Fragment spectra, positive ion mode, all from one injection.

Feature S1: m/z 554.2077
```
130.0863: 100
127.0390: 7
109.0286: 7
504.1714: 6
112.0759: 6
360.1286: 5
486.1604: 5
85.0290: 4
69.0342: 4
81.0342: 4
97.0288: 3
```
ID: Ion formula probably C22H36NO15+. Collision energy 27.5.
Peaks:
  504.1714 C21H30NO13+ loss of CH6O2
  486.1604 C21H28NO12+ loss of CH8O3
  360.1286 C15H22NO9+
  130.0863 C6H12NO2+
  127.0390 C6H7O3+
  112.0759 C6H10NO+
  109.0286 C6H5O2+
  85.0290 C4H5O2+

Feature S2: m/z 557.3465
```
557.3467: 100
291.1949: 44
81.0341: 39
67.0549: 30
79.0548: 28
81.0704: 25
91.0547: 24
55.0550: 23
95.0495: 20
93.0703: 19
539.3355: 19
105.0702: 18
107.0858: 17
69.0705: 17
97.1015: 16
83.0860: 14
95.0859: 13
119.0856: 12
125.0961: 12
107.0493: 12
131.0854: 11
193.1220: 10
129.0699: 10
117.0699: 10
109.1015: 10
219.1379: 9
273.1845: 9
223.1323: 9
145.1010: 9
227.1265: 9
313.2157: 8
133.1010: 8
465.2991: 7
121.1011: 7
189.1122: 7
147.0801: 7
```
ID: Composition C33H49O7+; not identified further. Collision energy 27.5.
Peaks:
  557.3467 C33H49O7+ precursor
  465.2991 C30H41O4+ loss of C3H8O3
  313.2157 C21H29O2+
  291.1949 C18H27O3+
  273.1845 C18H25O2+
  223.1323 C13H19O3+
  219.1379 C14H19O2+
  193.1220 C12H17O2+
  189.1122 C9H17O4+
  147.0801 C10H11O+
  145.1010 C11H13+
  133.1010 C10H13+
  131.0854 C10H11+
  129.0699 C10H9+
  125.0961 C8H13O+
  121.1011 C9H13+
  119.0856 C9H11+
  117.0699 C9H9+
  109.1015 C8H13+
  107.0858 C8H11+
  107.0493 C7H7O+
  105.0702 C8H9+
  97.1015 C7H13+
  95.0859 C7H11+
  95.0495 C6H7O+
  93.0703 C7H9+
  91.0547 C7H7+
  83.0860 C6H11+
  81.0704 C6H9+
  81.0341 C5H5O+
  79.0548 C6H7+
  69.0705 C5H9+
  67.0549 C5H7+
  55.0550 C4H7+

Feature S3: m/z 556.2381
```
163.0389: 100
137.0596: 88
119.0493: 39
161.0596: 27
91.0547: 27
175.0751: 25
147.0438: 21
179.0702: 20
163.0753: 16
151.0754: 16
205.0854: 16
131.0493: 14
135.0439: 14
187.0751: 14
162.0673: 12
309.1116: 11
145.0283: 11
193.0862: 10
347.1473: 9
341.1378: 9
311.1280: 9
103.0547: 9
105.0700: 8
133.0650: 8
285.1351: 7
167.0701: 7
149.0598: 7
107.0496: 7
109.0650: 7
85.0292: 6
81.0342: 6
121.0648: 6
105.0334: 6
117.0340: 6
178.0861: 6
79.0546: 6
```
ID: C26H38NO12+; most likely C26H34O12 as [M+NH4]+. No structure assigned. Collision energy 27.5.
Peaks:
  205.0854 C12H13O3+
  193.0862 C11H13O3+
  187.0751 C12H11O2+
  179.0702 C10H11O3+
  178.0861 C10H12NO2+
  175.0751 C11H11O2+
  167.0701 C9H11O3+
  163.0753 C10H11O2+
  163.0389 C9H7O3+
  162.0673 C10H10O2+•
  161.0596 C10H9O2+
  151.0754 C9H11O2+
  149.0598 C9H9O2+
  147.0438 C9H7O2+
  145.0283 C9H5O2+
  137.0596 C8H9O2+
  135.0439 C8H7O2+
  133.0650 C9H9O+
  131.0493 C9H7O+
  121.0648 C8H9O+
  119.0493 C8H7O+
  117.0340 C8H5O+
  109.0650 C7H9O+
  107.0496 C7H7O+
  105.0700 C8H9+
  105.0334 C7H5O+
  103.0547 C8H7+
  91.0547 C7H7+
  85.0292 C4H5O2+
  81.0342 C5H5O+
  79.0546 C6H7+

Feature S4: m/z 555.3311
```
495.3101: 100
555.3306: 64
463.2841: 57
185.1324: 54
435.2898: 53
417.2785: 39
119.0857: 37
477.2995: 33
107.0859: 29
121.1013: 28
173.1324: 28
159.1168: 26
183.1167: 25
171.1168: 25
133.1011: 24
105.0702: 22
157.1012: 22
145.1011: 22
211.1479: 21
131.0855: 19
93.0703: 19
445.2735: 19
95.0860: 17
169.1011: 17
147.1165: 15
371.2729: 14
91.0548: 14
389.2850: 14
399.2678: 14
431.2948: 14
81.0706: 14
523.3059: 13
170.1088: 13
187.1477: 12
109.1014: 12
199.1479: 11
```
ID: Composition C33H47O7+; not identified further. Collision energy 27.5.
Peaks:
  555.3306 C33H47O7+ precursor
  523.3059 C32H43O6+ loss of CH4O
  495.3101 C31H43O5+ loss of C2H4O2
  477.2995 C31H41O4+ loss of C2H6O3
  463.2841 C30H39O4+ loss of C3H8O3
  445.2735 C30H37O3+
  435.2898 C29H39O3+
  431.2948 C30H39O2+
  417.2785 C29H37O2+
  389.2850 C28H37O+
  371.2729 C28H35+
  211.1479 C16H19+
  199.1479 C15H19+
  187.1477 C14H19+
  185.1324 C14H17+
  183.1167 C14H15+
  173.1324 C13H17+
  171.1168 C13H15+
  170.1088 C13H14+•
  169.1011 C13H13+
  159.1168 C12H15+
  157.1012 C12H13+
  147.1165 C11H15+
  145.1011 C11H13+
  133.1011 C10H13+
  131.0855 C10H11+
  121.1013 C9H13+
  119.0857 C9H11+
  109.1014 C8H13+
  107.0859 C8H11+
  105.0702 C8H9+
  95.0860 C7H11+
  93.0703 C7H9+
  91.0548 C7H7+
  81.0706 C6H9+

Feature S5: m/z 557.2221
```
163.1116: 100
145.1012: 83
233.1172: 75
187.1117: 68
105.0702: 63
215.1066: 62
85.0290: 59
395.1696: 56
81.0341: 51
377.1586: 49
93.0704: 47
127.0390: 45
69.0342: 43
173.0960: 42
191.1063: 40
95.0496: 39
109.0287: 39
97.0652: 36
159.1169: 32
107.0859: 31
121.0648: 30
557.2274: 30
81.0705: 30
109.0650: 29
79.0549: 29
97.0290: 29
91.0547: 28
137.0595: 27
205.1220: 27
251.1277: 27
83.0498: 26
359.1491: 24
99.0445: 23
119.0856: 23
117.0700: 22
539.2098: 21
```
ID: Composition C26H37O13+; not identified further. Collision energy 27.5.
Peaks:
  557.2274 C26H37O13+ precursor
  395.1696 C20H27O8+
  359.1491 C20H23O6+
  251.1277 C14H19O4+
  233.1172 C14H17O3+
  215.1066 C14H15O2+
  205.1220 C13H17O2+
  191.1063 C12H15O2+
  187.1117 C13H15O+
  173.0960 C12H13O+
  163.1116 C11H15O+
  159.1169 C12H15+
  145.1012 C11H13+
  137.0595 C8H9O2+
  127.0390 C6H7O3+
  121.0648 C8H9O+
  119.0856 C9H11+
  117.0700 C9H9+
  109.0650 C7H9O+
  109.0287 C6H5O2+
  107.0859 C8H11+
  105.0702 C8H9+
  99.0445 C5H7O2+
  97.0652 C6H9O+
  97.0290 C5H5O2+
  95.0496 C6H7O+
  93.0704 C7H9+
  91.0547 C7H7+
  85.0290 C4H5O2+
  83.0498 C5H7O+
  81.0705 C6H9+
  81.0341 C5H5O+
  79.0549 C6H7+
  69.0342 C4H5O+

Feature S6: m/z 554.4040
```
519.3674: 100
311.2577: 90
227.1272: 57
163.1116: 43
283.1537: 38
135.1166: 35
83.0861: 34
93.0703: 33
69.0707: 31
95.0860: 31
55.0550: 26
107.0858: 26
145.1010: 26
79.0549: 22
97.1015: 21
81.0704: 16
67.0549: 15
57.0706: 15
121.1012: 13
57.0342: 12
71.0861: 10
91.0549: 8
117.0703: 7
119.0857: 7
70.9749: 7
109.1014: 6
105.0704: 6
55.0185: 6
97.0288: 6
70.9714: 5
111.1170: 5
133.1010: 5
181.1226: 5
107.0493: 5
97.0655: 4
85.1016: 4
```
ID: C31H56NO7+; most likely C31H52O7 as [M+NH4]+. No structure assigned. Class: Glycerolipids. Collision energy 27.5.
Peaks:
  519.3674 C31H51O6+ loss of H2O + NH3
  311.2577 C19H35O3+
  283.1537 C15H23O5+
  227.1272 C12H19O4+
  181.1226 C11H17O2+
  163.1116 C11H15O+
  145.1010 C11H13+
  135.1166 C10H15+
  133.1010 C10H13+
  121.1012 C9H13+
  119.0857 C9H11+
  117.0703 C9H9+
  111.1170 C8H15+
  109.1014 C8H13+
  107.0858 C8H11+
  107.0493 C7H7O+
  105.0704 C8H9+
  97.1015 C7H13+
  97.0655 C6H9O+
  97.0288 C5H5O2+
  95.0860 C7H11+
  93.0703 C7H9+
  91.0549 C7H7+
  85.1016 C6H13+
  83.0861 C6H11+
  81.0704 C6H9+
  79.0549 C6H7+
  71.0861 C5H11+
  69.0707 C5H9+
  67.0549 C5H7+
  57.0706 C4H9+
  57.0342 C3H5O+
  55.0550 C4H7+
  55.0185 C3H3O+

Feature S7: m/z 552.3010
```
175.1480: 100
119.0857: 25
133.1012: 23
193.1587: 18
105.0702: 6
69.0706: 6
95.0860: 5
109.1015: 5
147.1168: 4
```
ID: C25H46NO12+; most likely C25H42O12 as [M+NH4]+. No structure assigned. Class: Prenol lipids. Collision energy 27.5.
Candidates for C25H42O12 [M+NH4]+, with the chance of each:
  CC1=C(C=CC(C)OC2OC(CO)C(O)C(O)C2O)C(C)(C)CC(OC2OC(CO)C(O)C(O)C2O)C1 (0.23)
  3-hydroxy-beta-ionol 3-[glucosyl-(1->6)-glucoside], CC1=C(C=CC(C)O)C(C)(C)CC(OC2OC(COC3OC(CO)C(O)C(O)C3O)C(O)C(O)C2O)C1 (0.06)
  not listed (0.71)
Peaks:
  193.1587 C13H21O+
  175.1480 C13H19+
  147.1168 C11H15+
  133.1012 C10H13+
  119.0857 C9H11+
  109.1015 C8H13+
  105.0702 C8H9+
  95.0860 C7H11+
  69.0706 C5H9+

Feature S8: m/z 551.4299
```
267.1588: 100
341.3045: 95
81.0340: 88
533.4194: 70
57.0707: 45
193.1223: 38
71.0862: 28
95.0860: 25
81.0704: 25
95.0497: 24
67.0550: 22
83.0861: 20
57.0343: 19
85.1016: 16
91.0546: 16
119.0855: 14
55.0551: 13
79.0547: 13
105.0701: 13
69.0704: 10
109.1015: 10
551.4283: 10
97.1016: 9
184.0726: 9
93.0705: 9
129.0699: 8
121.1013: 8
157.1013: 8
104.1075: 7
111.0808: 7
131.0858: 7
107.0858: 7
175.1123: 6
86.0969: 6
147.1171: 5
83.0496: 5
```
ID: Composition C33H59O6+; not identified further. Class: Glycerolipids. Collision energy 27.5.
Peaks:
  551.4283 C33H59O6+ precursor
  533.4194 C33H57O5+ loss of H2O
  341.3045 C21H41O3+
  267.1588 C15H23O4+
  193.1223 C12H17O2+
  175.1123 C12H15O+
  157.1013 C12H13+
  147.1171 C11H15+
  131.0858 C10H11+
  129.0699 C10H9+
  121.1013 C9H13+
  119.0855 C9H11+
  111.0808 C7H11O+
  109.1015 C8H13+
  107.0858 C8H11+
  105.0701 C8H9+
  97.1016 C7H13+
  95.0860 C7H11+
  95.0497 C6H7O+
  93.0705 C7H9+
  91.0546 C7H7+
  85.1016 C6H13+
  83.0861 C6H11+
  83.0496 C5H7O+
  81.0704 C6H9+
  81.0340 C5H5O+
  79.0547 C6H7+
  71.0862 C5H11+
  69.0704 C5H9+
  67.0550 C5H7+
  57.0707 C4H9+
  57.0343 C3H5O+
  55.0551 C4H7+

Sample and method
Source given for the study: Ziziphus jujuba
Instrument: Q Exactive
Project: Reference metabolome of Ziziphus jujuba, several tissues, redundant spectra removed
